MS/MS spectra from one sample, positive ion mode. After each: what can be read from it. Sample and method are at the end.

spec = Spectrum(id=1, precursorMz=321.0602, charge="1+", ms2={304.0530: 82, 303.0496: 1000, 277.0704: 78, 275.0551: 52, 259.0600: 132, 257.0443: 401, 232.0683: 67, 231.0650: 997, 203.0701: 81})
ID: Ion C15H13O8+, likely [M+H]+ of C15H12O8; structure open. Retention time: 3.5 min.
Possible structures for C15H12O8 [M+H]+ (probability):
alternarian acid, COc1cc(O)c(C(=O)O)c(-c2c(C)cc(C(=O)O)oc2=O)c1: 30%
Alternatain B, COc1cc(O)c(C(=O)O)c(-c2cc(=O)oc(C(=O)O)c2C)c1: 7%
COc1cc(O)c(C(=O)O)c(-c2c(C)cc(=O)oc2C(=O)O)c1: 4%
COc1cc(O)cc(-c2c(C)cc(C(=O)O)oc2=O)c1C(=O)O: 4%
COc1cc(O)c2c(=O)oc(C(=O)O)c(C(C)=CC(=O)O)c2c1: 3%
other: 52%

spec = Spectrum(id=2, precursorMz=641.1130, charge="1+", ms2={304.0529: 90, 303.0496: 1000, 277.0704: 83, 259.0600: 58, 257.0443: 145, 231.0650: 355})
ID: Fragment formulas: 303.0496 C15H11O7+, 257.0443 C14H9O5+, 231.0650 C13H11O4+. Tentative composition C30H25O16+. Retention time: 3.5 min.

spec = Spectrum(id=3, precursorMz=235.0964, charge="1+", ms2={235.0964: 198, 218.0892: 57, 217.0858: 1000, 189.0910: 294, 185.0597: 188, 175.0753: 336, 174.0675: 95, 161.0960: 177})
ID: Main product ions: 217.0858 C13H13O3+, 189.0910 C12H13O2+, 175.0753 C11H11O2+. Ion C13H15O4+, likely [M+H]+ of C13H14O4; structure open. Retention time: 3.5 min.

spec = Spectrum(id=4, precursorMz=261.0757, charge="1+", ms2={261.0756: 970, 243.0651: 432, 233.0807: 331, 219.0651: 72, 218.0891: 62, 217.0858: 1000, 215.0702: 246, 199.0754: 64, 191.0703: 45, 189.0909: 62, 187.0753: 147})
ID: Ion formula C14H13O5+; adduct and structure open. Possibly formed in the source. Retention time: 3.5 min.

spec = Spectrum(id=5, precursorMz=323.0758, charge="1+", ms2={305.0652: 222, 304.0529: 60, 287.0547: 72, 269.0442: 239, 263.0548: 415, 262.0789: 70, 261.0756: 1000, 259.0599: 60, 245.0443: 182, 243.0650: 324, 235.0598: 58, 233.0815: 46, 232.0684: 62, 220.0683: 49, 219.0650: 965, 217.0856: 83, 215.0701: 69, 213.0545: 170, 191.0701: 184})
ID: Ion formula C15H15O8+; adduct and structure open. Retention time: 3.5 min.

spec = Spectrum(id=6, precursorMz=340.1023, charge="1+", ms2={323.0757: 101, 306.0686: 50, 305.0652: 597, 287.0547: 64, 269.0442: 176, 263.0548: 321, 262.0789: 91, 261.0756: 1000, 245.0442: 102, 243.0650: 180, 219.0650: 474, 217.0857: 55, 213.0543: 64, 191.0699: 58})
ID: Ion formula C15H18NO8+; adduct and structure open. Retention time: 3.5 min.

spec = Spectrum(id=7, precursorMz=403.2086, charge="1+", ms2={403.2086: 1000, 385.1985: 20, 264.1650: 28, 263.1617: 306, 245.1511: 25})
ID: Ion C21H32NaO6+, likely [M+Na]+ of C21H32O6; structure open. Retention time: 3.6 min.

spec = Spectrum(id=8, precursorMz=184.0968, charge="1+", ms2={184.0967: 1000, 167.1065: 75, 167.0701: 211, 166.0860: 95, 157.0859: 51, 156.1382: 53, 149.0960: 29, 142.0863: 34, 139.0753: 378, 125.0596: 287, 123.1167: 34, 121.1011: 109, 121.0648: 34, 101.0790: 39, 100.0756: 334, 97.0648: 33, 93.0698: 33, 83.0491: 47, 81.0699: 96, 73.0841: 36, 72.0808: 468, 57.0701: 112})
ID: Ion formula C9H14NO3+; adduct and structure open. Retention time: 3.6 min.

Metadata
Species: Alternaria
Instrument: Q Exactive
Study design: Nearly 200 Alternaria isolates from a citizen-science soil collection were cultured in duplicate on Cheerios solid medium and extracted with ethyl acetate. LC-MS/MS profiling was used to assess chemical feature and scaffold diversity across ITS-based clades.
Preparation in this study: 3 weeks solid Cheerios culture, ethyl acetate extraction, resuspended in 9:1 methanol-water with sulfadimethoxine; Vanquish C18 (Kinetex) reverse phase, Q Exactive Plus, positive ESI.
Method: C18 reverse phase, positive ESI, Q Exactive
Extract: ethyl acetate
Material: fungal culture extract
Time: 3 weeks
Project: Chemical and Genetic Fungal Diversity
Keywords: LCMS, ALTERNARIA
